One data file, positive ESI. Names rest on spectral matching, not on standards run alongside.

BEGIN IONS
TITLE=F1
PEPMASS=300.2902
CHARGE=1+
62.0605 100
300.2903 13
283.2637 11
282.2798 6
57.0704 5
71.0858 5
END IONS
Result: Putatively Palmitoylethanolamide (C18H37NO2, [M+H]+): CCCCCCCCCCCCCCCC(=O)NCCO The spectrum does not place double bonds or branches. tR 6.1 min.
Peaks: 57.0704 C4H9+; 62.0605 C2H8NO+; 71.0858 C5H11+; 282.2798 C18H36NO+ loss of H2O; 283.2637 C18H35O2+ loss of NH3; 300.2903 precursor

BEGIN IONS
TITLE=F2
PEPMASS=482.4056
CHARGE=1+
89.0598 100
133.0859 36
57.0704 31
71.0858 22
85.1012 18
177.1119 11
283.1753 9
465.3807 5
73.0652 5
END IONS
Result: C25H56NO7+; most likely C25H52O7 as [M+NH4]+. No structure assigned. Estimated probability 0.99. tR 6.2 min.
Peaks: 57.0704 C4H9+; 71.0858 C5H11+; 73.0652 C4H9O+; 85.1012 C6H13+; 283.1753 C12H27O7+
Candidates for C25H52O7 [M+NH4]+, with the chance of each: 0.30 CCCCCCCCCCCCCOCCOCCOCCOCCOCCOCCO; 0.11 CC(C)CCCCCCCCCCOCCOCCOCCOCCOCCOCCO; 0.59 not listed

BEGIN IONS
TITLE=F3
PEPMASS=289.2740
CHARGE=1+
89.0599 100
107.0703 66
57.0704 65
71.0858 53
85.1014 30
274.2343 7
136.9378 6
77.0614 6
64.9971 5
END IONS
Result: C17H37O3+; most likely C17H36O3 as [M+H]+. No structure assigned. Estimated probability 0.99. tR 6.3 min.
Peaks: 57.0704 C4H9+; 71.0858 C5H11+; 85.1014 C6H13+; 107.0703 C4H11O3+
Candidates for C17H36O3 [M+H]+, with the chance of each: 0.27 2-(2-tridecoxyethoxy)ethanol, CCCCCCCCCCCCCOCCOCCO; 0.73 not listed

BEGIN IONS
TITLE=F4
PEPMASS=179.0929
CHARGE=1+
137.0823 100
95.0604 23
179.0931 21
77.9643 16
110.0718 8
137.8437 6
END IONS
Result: C8H11N4O+; most likely C8H10N4O as [M+H]+. No structure assigned. Estimated probability 0.94. tR 7.6 min.
Peaks: 95.0604 C5H7N2+ loss of C3H4N2O; 110.0718 C5H8N3+ loss of C3H3NO; 137.0823 C6H9N4+ loss of C2H2O; 179.0931 precursor
Candidates for C8H10N4O [M+H]+, with the chance of each: 0.09 1-(6,7-dihydro-5H-pyrazino[2,3-c]pyridazin-8-yl)ethanone, CC(=O)N1CCNc2ccnnc21; 0.05 Cc1nc(N)nc2c1CCC(=O)N2; 0.03 Cc1cnnc2c1NC(=O)CCN2; 0.83 not listed

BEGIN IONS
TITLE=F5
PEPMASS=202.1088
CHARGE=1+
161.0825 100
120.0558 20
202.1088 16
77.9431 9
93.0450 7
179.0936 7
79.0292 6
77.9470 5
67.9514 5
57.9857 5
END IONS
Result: The ion is C10H12N5+. Estimated probability 0.99. tR 7.9 min.
Peaks: 79.0292 C4H3N2+; 93.0450 C5H5N2+; 120.0558 C6H6N3+ loss of C4H6N2; 161.0825 C8H9N4+ loss of C2H3N; 202.1088 precursor

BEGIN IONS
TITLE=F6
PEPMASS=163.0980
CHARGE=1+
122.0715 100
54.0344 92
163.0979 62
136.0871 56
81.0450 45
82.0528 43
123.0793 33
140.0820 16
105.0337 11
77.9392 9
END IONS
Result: The ion is C8H11N4+. Estimated probability 1.00. tR 8.0 min.
Peaks: 54.0344 C3H4N+; 81.0450 C4H5N2+ loss of C4H6N2; 122.0715 C6H8N3+ loss of C2H3N; 123.0793 C6H9N3+•; 136.0871 C7H10N3+ loss of HCN; 163.0979 precursor

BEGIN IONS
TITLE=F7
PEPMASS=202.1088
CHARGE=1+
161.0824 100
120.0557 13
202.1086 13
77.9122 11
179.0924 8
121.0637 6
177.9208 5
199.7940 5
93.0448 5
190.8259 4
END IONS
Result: The ion is C10H12N5+. Estimated probability 1.00. tR 8.4 min.
Peaks: 93.0448 C5H5N2+; 120.0557 C6H6N3+ loss of C4H6N2; 161.0824 C8H9N4+ loss of C2H3N; 202.1086 precursor

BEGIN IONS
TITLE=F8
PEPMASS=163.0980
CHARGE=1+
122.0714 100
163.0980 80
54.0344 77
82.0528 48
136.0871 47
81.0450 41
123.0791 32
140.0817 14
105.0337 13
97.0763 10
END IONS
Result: The ion is C8H11N4+. Estimated probability 1.00. tR 8.5 min.
Peaks: 54.0344 C3H4N+; 81.0450 C4H5N2+ loss of C4H6N2; 97.0763 C5H9N2+ loss of C3H2N2; 122.0714 C6H8N3+ loss of C2H3N; 123.0791 C6H9N3+•; 136.0871 C7H10N3+ loss of HCN; 163.0980 precursor

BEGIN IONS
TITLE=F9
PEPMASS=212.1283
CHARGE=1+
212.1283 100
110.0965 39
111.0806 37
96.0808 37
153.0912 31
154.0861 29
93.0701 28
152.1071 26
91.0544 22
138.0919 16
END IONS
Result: The ion is C11H18NO3+. Estimated probability 0.99. tR 10.2 min.
Peaks: 91.0544 C7H7+; 93.0701 C7H9+; 96.0808 C6H10N+; 110.0965 C7H12N+; 111.0806 C7H11O+; 138.0919 C8H12NO+ loss of C3H6O2; 152.1071 C9H14NO+ loss of C2H4O2; 153.0912 C9H13O2+ loss of C2H5NO; 154.0861 C8H12NO2+ loss of C3H6O; 212.1283 precursor

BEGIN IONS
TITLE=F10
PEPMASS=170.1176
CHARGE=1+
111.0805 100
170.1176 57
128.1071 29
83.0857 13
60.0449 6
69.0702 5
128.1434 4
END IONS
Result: The ion is C9H16NO2+. Estimated probability 1.00. tR 10.2 min.
Peaks: 60.0449 C2H6NO+; 69.0702 C5H9+; 83.0857 C6H11+ loss of C3H5NO2; 111.0805 C7H11O+ loss of C2H5NO; 128.1071 C7H14NO+ loss of C2H2O; 170.1176 precursor

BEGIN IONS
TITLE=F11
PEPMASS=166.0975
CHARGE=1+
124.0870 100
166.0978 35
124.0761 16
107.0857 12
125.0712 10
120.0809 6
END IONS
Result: The ion is C8H12N3O+. Estimated probability 0.99. tR 10.2 min.
Peaks: 124.0761 C7H10NO+ loss of CH2N2; 124.0870 C6H10N3+ loss of C2H2O; 125.0712 C6H9N2O+ loss of C2H3N; 166.0978 precursor

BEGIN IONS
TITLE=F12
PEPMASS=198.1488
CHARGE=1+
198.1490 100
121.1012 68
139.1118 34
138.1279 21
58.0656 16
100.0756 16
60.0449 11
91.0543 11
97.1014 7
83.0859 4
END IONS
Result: The ion is C11H20NO2+. Estimated probability 1.00. tR 10.2 min.
Peaks: 58.0656 C3H8N+; 60.0449 C2H6NO+; 83.0859 C6H11+; 91.0543 C7H7+; 97.1014 C7H13+; 100.0756 C5H10NO+ loss of C6H10O; 121.1012 C9H13+ loss of C2H7NO2; 138.1279 C9H16N+ loss of C2H4O2; 139.1118 C9H15O+ loss of C2H5NO; 198.1490 precursor
Candidates for C11H19NO2 [M+H]+, with the chance of each: 0.16 1-acetyl-2,2,6,6-tetramethylpiperidin-4-one, CC(=O)N1C(C)(C)CC(=O)CC1(C)C; 0.04 N-[2-(4-oxocyclohexyl)propan-2-yl]acetamide, CC(=O)NC(C)(C)C1CCC(=O)CC1; 0.80 not listed

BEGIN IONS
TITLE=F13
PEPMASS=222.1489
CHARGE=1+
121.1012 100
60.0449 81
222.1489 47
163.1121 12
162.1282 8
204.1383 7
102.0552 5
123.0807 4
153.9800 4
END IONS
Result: The ion is C13H20NO2+. Estimated probability 0.99. tR 10.2 min.
Peaks: 60.0449 C2H6NO+; 102.0552 C4H8NO2+; 121.1012 C9H13+; 123.0807 C8H11O+ loss of C5H9NO; 162.1282 C11H16N+ loss of C2H4O2; 163.1121 C11H15O+ loss of C2H5NO; 204.1383 C13H18NO+ loss of H2O; 222.1489 precursor

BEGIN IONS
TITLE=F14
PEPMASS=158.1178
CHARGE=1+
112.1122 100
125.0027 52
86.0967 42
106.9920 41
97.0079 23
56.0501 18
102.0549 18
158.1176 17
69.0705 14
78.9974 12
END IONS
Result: The ion is C8H16NO2+. Estimated probability 0.99. tR 10.3 min.
Peaks: 56.0501 C3H6N+; 69.0705 C5H9+ loss of C3H7NO2; 86.0967 C5H12N+ loss of C3H4O2; 102.0549 C4H8NO2+ loss of C4H8; 112.1122 C7H14N+ loss of CH2O2; 158.1176 precursor
Candidates for C8H15NO2 [M+H]+, with the chance of each: 0.27 2-aminooct-5-enoic acid, CCC=CCCC(N)C(=O)O; 0.04 5-propylpyrrolidine-2-carboxylic acid, CCCC1CCC(C(=O)O)N1; 0.69 not listed

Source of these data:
Species: Homo sapiens
Mass spectrometer: Q Exactive
Sample metadata: material: skin swab
Data set: Pharm vs Control Skin study
Keywords: Skin, Metabolomics, Drugs
